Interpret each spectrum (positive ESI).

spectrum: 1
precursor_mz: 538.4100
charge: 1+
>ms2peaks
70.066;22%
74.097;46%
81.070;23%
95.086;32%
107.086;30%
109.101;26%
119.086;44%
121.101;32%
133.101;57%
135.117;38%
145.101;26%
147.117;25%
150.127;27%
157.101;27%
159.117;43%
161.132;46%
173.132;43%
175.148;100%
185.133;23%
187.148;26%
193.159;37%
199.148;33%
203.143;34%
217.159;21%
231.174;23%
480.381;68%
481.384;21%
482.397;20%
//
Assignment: Best ion formula, uncertain: C31H56NO6+. Eluted at 463 s.
Peak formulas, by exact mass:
  m/z 70.066 C4H8N+
  m/z 74.097 C4H12N+
  m/z 81.070 C6H9+
  m/z 95.086 C7H11+
  m/z 107.086 C8H11+
  m/z 109.101 C8H13+
  m/z 119.086 C9H11+
  m/z 150.127 C10H16N+
  m/z 175.148 C13H19+
  m/z 187.148 C14H19+
  m/z 193.159 C13H21O+
  m/z 199.148 C15H19+
  m/z 203.143 C14H19O+
  m/z 217.159 C15H21O+
  m/z 231.174 C16H23O+
  m/z 480.381 C29H52O5+•

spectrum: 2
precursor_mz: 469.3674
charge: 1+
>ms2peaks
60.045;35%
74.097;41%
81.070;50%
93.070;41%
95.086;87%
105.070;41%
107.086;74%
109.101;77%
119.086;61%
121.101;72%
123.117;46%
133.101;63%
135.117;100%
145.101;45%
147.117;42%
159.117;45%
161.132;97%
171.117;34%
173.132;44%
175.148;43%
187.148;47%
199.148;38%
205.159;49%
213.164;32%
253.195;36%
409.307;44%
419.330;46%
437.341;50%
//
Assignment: Composition C31H49O3+; not identified further. Eluted at 464 s.
Peak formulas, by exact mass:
  m/z 81.070 C6H9+
  m/z 93.070 C7H9+
  m/z 95.086 C7H11+
  m/z 105.070 C8H9+
  m/z 107.086 C8H11+
  m/z 109.101 C8H13+
  m/z 119.086 C9H11+
  m/z 175.148 C13H19+
  m/z 187.148 C14H19+
  m/z 199.148 C15H19+
  m/z 205.159 C14H21O+
  m/z 213.164 C16H21+
  m/z 253.195 C19H25+
  m/z 419.330 C30H43O+ loss of CH6O2
  m/z 437.341 C30H45O2+ loss of CH4O

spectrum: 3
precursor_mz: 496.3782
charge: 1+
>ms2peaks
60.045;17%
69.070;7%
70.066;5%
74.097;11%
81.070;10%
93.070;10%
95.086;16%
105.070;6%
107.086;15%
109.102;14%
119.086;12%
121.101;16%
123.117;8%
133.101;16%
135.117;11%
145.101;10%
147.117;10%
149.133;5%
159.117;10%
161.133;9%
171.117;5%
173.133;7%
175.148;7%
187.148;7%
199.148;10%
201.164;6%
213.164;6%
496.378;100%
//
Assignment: Composition C32H50NO3+; not identified further. Likely class: Prenol lipids. Eluted at 464 s.
Peak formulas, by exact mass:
  m/z 60.045 C2H6NO+
  m/z 69.070 C5H9+
  m/z 70.066 C4H8N+
  m/z 74.097 C4H12N+
  m/z 81.070 C6H9+
  m/z 93.070 C7H9+
  m/z 95.086 C7H11+
  m/z 105.070 C8H9+
  m/z 107.086 C8H11+
  m/z 109.102 C8H13+
  m/z 119.086 C9H11+
  m/z 175.148 C13H19+
  m/z 187.148 C14H19+
  m/z 199.148 C15H19+
  m/z 201.164 C15H21+
  m/z 213.164 C16H21+
  m/z 496.378 C32H50NO3+ precursor

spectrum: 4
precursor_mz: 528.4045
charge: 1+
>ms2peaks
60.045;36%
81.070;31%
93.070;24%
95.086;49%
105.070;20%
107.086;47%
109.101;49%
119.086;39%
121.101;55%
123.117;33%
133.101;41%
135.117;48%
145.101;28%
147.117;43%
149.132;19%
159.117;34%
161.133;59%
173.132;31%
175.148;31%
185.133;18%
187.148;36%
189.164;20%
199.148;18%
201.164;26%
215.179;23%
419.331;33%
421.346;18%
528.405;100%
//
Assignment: Best ion formula, uncertain: C33H54NO4+. Eluted at 465 s.
Peak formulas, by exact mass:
  m/z 60.045 C2H6NO+
  m/z 81.070 C6H9+
  m/z 93.070 C7H9+
  m/z 95.086 C7H11+
  m/z 105.070 C8H9+
  m/z 107.086 C8H11+
  m/z 109.101 C8H13+
  m/z 119.086 C9H11+
  m/z 175.148 C13H19+
  m/z 187.148 C14H19+
  m/z 189.164 C14H21+
  m/z 199.148 C15H19+
  m/z 201.164 C15H21+
  m/z 215.179 C16H23+
  m/z 419.331 C30H43O+ loss of C3H11NO3
  m/z 528.405 C33H54NO4+ precursor

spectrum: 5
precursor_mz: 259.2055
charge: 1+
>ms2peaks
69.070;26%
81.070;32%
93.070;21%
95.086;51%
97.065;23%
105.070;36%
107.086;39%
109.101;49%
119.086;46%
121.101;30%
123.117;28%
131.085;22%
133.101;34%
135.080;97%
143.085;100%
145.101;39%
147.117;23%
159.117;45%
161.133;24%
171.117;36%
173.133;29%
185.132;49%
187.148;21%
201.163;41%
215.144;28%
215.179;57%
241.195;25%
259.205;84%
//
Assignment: Composition C18H27O+; not identified further. Eluted at 466 s.
Peak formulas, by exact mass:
  m/z 69.070 C5H9+ loss of C13H18O
  m/z 81.070 C6H9+ loss of C12H18O
  m/z 93.070 C7H9+ loss of C11H18O
  m/z 95.086 C7H11+ loss of C11H16O
  m/z 97.065 C6H9O+ loss of C12H18
  m/z 105.070 C8H9+ loss of C10H18O
  m/z 107.086 C8H11+ loss of C10H16O
  m/z 109.101 C8H13+ loss of C10H14O
  m/z 119.086 C9H11+ loss of C9H16O
  m/z 135.080 C9H11O+ loss of C9H16
  m/z 143.085 C11H11+ loss of C7H16O
  m/z 187.148 C14H19+ loss of C4H8O
  m/z 201.163 C15H21+ loss of C3H6O
  m/z 215.144 C15H19O+ loss of C3H8
  m/z 215.179 C16H23+ loss of C2H4O
  m/z 241.195 C18H25+ loss of H2O
  m/z 259.205 C18H27O+ precursor

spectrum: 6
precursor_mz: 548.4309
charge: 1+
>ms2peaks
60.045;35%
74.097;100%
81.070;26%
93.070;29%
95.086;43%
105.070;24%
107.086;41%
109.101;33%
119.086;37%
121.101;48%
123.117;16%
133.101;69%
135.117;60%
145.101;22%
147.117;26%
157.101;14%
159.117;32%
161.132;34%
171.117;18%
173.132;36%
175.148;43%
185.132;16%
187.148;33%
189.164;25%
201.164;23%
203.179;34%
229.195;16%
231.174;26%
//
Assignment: Composition C33H58NO5+; not identified further. Eluted at 468 s.
Peak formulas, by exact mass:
  m/z 81.070 C6H9+
  m/z 93.070 C7H9+
  m/z 95.086 C7H11+
  m/z 105.070 C8H9+
  m/z 107.086 C8H11+
  m/z 109.101 C8H13+
  m/z 119.086 C9H11+
  m/z 175.148 C13H19+
  m/z 187.148 C14H19+
  m/z 189.164 C14H21+
  m/z 201.164 C15H21+
  m/z 203.179 C15H23+
  m/z 229.195 C17H25+
  m/z 231.174 C16H23O+

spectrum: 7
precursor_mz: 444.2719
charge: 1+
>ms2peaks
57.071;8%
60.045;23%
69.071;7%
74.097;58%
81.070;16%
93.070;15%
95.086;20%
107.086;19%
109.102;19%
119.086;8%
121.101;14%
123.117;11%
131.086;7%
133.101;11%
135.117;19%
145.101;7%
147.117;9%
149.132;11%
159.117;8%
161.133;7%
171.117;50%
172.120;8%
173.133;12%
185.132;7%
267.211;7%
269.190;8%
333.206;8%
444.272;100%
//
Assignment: Composition C24H39NNaO5+; not identified further. This ion alone may not settle the call. Eluted at 468 s.
Peak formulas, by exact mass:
  m/z 57.071 C4H9+
  m/z 60.045 C2H6NO+
  m/z 69.071 C5H9+
  m/z 74.097 C4H12N+
  m/z 81.070 C6H9+
  m/z 93.070 C7H9+
  m/z 95.086 C7H11+
  m/z 107.086 C8H11+
  m/z 109.102 C8H13+
  m/z 119.086 C9H11+
  m/z 267.211 C20H27+ loss of C4H12NNaO5
  m/z 269.190 C19H25O+ loss of C5H14NNaO4
  m/z 333.206 C20H29O4+ loss of C4H10NNaO
  m/z 444.272 C24H39NNaO5+ precursor

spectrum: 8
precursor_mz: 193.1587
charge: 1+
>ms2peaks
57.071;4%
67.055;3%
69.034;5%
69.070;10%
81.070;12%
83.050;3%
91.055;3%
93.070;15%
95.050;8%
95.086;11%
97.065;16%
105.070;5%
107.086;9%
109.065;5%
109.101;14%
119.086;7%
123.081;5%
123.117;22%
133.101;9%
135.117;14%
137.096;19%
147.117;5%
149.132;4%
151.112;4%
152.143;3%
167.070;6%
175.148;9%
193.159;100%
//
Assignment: Composition C13H21O+; not identified further. Eluted at 470 s.
Peak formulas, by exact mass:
  m/z 57.071 C4H9+ loss of C9H12O
  m/z 67.055 C5H7+ loss of C8H14O
  m/z 69.034 C4H5O+ loss of C9H16
  m/z 69.070 C5H9+ loss of C8H12O
  m/z 81.070 C6H9+ loss of C7H12O
  m/z 83.050 C5H7O+ loss of C8H14
  m/z 91.055 C7H7+ loss of C6H14O
  m/z 93.070 C7H9+ loss of C6H12O
  m/z 95.050 C6H7O+ loss of C7H14
  m/z 95.086 C7H11+ loss of C6H10O
  m/z 97.065 C6H9O+ loss of C7H12
  m/z 105.070 C8H9+ loss of C5H12O
  m/z 107.086 C8H11+ loss of C5H10O
  m/z 109.065 C7H9O+ loss of C6H12
  m/z 109.101 C8H13+ loss of C5H8O
  m/z 119.086 C9H11+ loss of C4H10O
  m/z 123.081 C8H11O+ loss of C5H10
  m/z 137.096 C9H13O+ loss of C4H8
  m/z 151.112 C10H15O+ loss of C3H6
  m/z 175.148 C13H19+ loss of H2O
  m/z 193.159 C13H21O+ precursor

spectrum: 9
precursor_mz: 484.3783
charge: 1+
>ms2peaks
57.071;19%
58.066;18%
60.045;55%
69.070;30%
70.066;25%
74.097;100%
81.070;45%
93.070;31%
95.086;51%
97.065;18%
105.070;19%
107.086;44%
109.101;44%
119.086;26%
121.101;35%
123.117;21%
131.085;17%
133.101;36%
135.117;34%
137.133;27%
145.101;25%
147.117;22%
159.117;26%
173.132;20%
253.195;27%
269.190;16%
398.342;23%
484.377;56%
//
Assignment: Composition C31H50NO3+; not identified further. Eluted at 471 s.
Peak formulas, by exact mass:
  m/z 57.071 C4H9+
  m/z 58.066 C3H8N+
  m/z 60.045 C2H6NO+
  m/z 69.070 C5H9+
  m/z 70.066 C4H8N+
  m/z 74.097 C4H12N+
  m/z 81.070 C6H9+
  m/z 93.070 C7H9+
  m/z 95.086 C7H11+
  m/z 97.065 C6H9O+
  m/z 105.070 C8H9+
  m/z 107.086 C8H11+
  m/z 109.101 C8H13+
  m/z 119.086 C9H11+
  m/z 137.133 C10H17+
  m/z 253.195 C19H25+
  m/z 269.190 C19H25O+
  m/z 398.342 C27H44NO+ loss of C4H6O2
  m/z 484.377 C31H50NO3+ precursor

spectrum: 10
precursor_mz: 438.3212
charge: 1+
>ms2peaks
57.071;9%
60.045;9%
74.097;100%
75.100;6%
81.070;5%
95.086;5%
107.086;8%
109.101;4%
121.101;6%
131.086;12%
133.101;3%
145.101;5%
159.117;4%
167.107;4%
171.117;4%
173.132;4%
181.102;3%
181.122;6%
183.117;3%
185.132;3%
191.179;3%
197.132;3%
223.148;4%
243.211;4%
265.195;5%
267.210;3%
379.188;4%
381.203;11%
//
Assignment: Composition C25H44NO5+; not identified further. Eluted at 472 s.
Peak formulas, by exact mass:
  m/z 57.071 C4H9+
  m/z 81.070 C6H9+
  m/z 95.086 C7H11+
  m/z 107.086 C8H11+
  m/z 109.101 C8H13+
  m/z 167.107 C10H15O2+
  m/z 181.122 C11H17O2+
  m/z 223.148 C17H19+
  m/z 243.211 C18H27+ loss of C7H17NO5

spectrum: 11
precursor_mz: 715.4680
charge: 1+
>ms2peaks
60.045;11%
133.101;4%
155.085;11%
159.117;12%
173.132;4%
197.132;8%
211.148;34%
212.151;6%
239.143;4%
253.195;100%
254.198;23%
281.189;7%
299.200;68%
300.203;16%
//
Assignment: Composition C44H63N2O6+; not identified further. Eluted at 475 s.
Structure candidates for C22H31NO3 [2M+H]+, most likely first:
  CC(=O)NC1CC2C(C)(C(=O)O)CCCC2(C)c2ccc(C(C)C)cc21 (in silico): 0.21
  something else: 0.79
Peak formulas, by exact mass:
  m/z 60.045 C2H6NO+
  m/z 155.085 C12H11+
  m/z 197.132 C15H17+
  m/z 211.148 C16H19+
  m/z 253.195 C19H25+
  m/z 281.189 C20H25O+
  m/z 299.200 C20H27O2+

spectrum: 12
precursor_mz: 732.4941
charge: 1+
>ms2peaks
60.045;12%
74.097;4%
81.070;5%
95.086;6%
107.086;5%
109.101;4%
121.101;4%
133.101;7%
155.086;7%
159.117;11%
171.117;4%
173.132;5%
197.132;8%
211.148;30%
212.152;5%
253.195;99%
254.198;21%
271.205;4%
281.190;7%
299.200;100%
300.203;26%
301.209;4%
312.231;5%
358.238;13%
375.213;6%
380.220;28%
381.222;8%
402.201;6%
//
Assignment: Composition C44H66N3O6+; not identified further. Likely class: Prenol lipids. This ion alone may not settle the call. Eluted at 476 s.
Peak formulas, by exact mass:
  m/z 60.045 C2H6NO+
  m/z 74.097 C4H12N+
  m/z 81.070 C6H9+
  m/z 95.086 C7H11+
  m/z 107.086 C8H11+
  m/z 109.101 C8H13+
  m/z 155.086 C12H11+
  m/z 197.132 C15H17+
  m/z 211.148 C16H19+
  m/z 253.195 C19H25+
  m/z 281.190 C20H25O+
  m/z 299.200 C20H27O2+
  m/z 358.238 C22H32NO3+
  m/z 380.220 C21H32O6+•

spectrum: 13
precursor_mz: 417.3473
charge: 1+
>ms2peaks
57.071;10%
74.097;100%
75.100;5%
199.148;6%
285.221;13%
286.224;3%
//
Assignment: Not annotated. Eluted at 477 s.

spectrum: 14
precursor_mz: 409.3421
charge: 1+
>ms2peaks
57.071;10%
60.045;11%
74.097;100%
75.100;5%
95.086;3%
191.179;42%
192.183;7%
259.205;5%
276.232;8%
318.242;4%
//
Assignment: Unassigned. Eluted at 477 s.

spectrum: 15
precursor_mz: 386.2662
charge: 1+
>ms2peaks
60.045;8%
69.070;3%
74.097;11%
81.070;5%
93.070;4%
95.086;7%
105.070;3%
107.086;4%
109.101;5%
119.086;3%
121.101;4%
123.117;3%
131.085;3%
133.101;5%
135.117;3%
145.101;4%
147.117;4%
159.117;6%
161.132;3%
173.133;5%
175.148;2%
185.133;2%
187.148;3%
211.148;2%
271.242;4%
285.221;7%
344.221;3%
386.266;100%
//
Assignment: Composition C22H37NNaO3+; not identified further. This ion alone may not settle the call. Eluted at 478 s.
Peak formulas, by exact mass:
  m/z 60.045 C2H6NO+
  m/z 69.070 C5H9+
  m/z 74.097 C4H12N+
  m/z 81.070 C6H9+
  m/z 93.070 C7H9+
  m/z 95.086 C7H11+
  m/z 105.070 C8H9+
  m/z 107.086 C8H11+
  m/z 109.101 C8H13+
  m/z 119.086 C9H11+
  m/z 175.148 C13H19+
  m/z 187.148 C14H19+ loss of C8H18NNaO3
  m/z 211.148 C16H19+ loss of C6H18NNaO3
  m/z 271.242 C20H31+ loss of C2H6NNaO3
  m/z 285.221 C20H29O+ loss of C2H8NNaO2
  m/z 386.266 C22H37NNaO3+ precursor

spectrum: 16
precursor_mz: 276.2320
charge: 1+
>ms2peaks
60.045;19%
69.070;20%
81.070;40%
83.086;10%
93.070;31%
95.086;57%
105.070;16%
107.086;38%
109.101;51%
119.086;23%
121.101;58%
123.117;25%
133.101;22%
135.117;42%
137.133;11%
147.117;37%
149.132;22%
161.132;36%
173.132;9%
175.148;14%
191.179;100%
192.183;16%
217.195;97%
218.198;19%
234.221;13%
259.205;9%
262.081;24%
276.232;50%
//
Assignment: Best ion formula, uncertain: C18H30NO+. Eluted at 478 s.
Peak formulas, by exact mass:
  m/z 60.045 C2H6NO+
  m/z 69.070 C5H9+
  m/z 81.070 C6H9+ loss of C12H21NO
  m/z 83.086 C6H11+ loss of C12H19NO
  m/z 93.070 C7H9+ loss of C11H21NO
  m/z 95.086 C7H11+ loss of C11H19NO
  m/z 105.070 C8H9+ loss of C10H21NO
  m/z 107.086 C8H11+ loss of C10H19NO
  m/z 109.101 C8H13+ loss of C10H17NO
  m/z 119.086 C9H11+ loss of C9H19NO
  m/z 137.133 C10H17+ loss of C8H13NO
  m/z 175.148 C13H19+ loss of C5H11NO
  m/z 191.179 C14H23+ loss of C4H7NO
  m/z 217.195 C16H25+ loss of C2H5NO
  m/z 234.221 C16H28N+ loss of C2H2O
  m/z 259.205 C18H27O+ loss of NH3
  m/z 276.232 C18H30NO+ precursor

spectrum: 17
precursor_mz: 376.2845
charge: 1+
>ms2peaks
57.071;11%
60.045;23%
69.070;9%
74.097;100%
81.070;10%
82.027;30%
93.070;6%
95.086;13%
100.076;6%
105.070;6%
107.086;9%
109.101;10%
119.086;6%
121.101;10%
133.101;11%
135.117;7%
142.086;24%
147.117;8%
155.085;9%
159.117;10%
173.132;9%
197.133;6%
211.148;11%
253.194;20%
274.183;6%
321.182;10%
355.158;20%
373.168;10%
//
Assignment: Composition C23H38NO3+; not identified further. Eluted at 479 s.
Peak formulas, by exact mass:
  m/z 57.071 C4H9+
  m/z 69.070 C5H9+
  m/z 81.070 C6H9+
  m/z 93.070 C7H9+
  m/z 95.086 C7H11+
  m/z 105.070 C8H9+
  m/z 107.086 C8H11+
  m/z 109.101 C8H13+
  m/z 119.086 C9H11+
  m/z 155.085 C12H11+
  m/z 197.133 C15H17+ loss of C8H21NO3

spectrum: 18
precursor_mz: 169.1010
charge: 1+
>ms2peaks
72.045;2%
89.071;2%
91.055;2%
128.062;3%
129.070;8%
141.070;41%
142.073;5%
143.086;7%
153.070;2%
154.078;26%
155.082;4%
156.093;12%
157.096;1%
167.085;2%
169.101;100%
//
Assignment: Composition C13H13+; not identified further. Eluted at 480 s.
Peak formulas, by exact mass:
  m/z 91.055 C7H7+ loss of C6H6
  m/z 129.070 C10H9+ loss of C3H4
  m/z 141.070 C11H9+ loss of C2H4
  m/z 143.086 C11H11+ loss of C2H2
  m/z 153.070 C12H9+ loss of CH4
  m/z 154.078 C12H10+•
  m/z 156.093 C12H12+•
  m/z 169.101 C13H13+ precursor

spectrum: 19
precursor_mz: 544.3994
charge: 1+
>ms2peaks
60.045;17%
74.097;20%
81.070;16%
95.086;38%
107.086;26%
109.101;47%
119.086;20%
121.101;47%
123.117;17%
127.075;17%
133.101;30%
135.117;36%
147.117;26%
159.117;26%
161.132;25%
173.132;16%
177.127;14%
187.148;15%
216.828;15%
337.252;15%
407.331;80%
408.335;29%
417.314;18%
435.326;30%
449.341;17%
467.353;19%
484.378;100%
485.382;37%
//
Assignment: Composition C33H54NO5+; not identified further. Eluted at 483 s.
Peak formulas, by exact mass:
  m/z 81.070 C6H9+
  m/z 95.086 C7H11+
  m/z 107.086 C8H11+
  m/z 109.101 C8H13+
  m/z 119.086 C9H11+
  m/z 127.075 C7H11O2+
  m/z 177.127 C12H17O+
  m/z 187.148 C14H19+
  m/z 337.252 C24H33O+
  m/z 407.331 C29H43O+ loss of C4H11NO4
  m/z 435.326 C30H43O2+ loss of C3H11NO3
  m/z 449.341 C31H45O2+ loss of C2H9NO3
  m/z 467.353 C31H47O3+ loss of C2H7NO2
  m/z 484.378 C31H50NO3+ loss of C2H4O2

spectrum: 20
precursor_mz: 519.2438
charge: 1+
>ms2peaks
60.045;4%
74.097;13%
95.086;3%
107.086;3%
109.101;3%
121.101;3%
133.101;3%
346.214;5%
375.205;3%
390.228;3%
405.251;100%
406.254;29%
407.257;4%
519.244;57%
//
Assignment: No confident match or formula. Eluted at 484 s.

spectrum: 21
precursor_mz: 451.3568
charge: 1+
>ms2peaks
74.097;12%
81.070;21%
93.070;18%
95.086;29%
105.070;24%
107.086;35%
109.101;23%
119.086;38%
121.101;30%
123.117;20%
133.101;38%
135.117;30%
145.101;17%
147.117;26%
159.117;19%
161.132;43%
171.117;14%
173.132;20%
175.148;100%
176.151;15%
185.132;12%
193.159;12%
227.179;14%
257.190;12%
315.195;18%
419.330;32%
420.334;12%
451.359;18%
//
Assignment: Composition C31H47O2+; not identified further. Eluted at 485 s.
Peak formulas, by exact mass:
  m/z 81.070 C6H9+
  m/z 93.070 C7H9+
  m/z 95.086 C7H11+
  m/z 105.070 C8H9+
  m/z 107.086 C8H11+
  m/z 109.101 C8H13+
  m/z 119.086 C9H11+
  m/z 175.148 C13H19+
  m/z 193.159 C13H21O+
  m/z 227.179 C17H23+
  m/z 257.190 C18H25O+ loss of C13H22O
  m/z 419.330 C30H43O+ loss of CH4O
  m/z 451.359 C31H47O2+ precursor

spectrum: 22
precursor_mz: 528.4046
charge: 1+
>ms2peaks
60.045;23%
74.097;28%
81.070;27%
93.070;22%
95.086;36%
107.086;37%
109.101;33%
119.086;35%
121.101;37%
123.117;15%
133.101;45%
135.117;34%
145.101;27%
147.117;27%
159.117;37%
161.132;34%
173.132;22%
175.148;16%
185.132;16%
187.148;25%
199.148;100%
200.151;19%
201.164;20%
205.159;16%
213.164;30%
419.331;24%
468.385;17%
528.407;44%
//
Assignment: Composition C33H54NO4+; not identified further. Eluted at 489 s.
Peak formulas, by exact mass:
  m/z 60.045 C2H6NO+
  m/z 74.097 C4H12N+
  m/z 81.070 C6H9+
  m/z 93.070 C7H9+
  m/z 95.086 C7H11+
  m/z 107.086 C8H11+
  m/z 109.101 C8H13+
  m/z 119.086 C9H11+
  m/z 175.148 C13H19+
  m/z 187.148 C14H19+
  m/z 199.148 C15H19+
  m/z 201.164 C15H21+
  m/z 205.159 C14H21O+
  m/z 213.164 C16H21+
  m/z 419.331 C30H43O+ loss of C3H11NO3
  m/z 468.385 C31H50NO2+ loss of C2H4O2
  m/z 528.407 C33H54NO4+ precursor

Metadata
Source given for the study: environmental samples
MS platform: Q Exactive HF
Preparation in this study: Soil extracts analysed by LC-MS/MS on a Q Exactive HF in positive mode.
Setting: forest
Method: positive mode LC-MS/MS, Q Exactive HF
Material: forest soil
Project: Tuebingen Forest Soil Meta-Metabolome
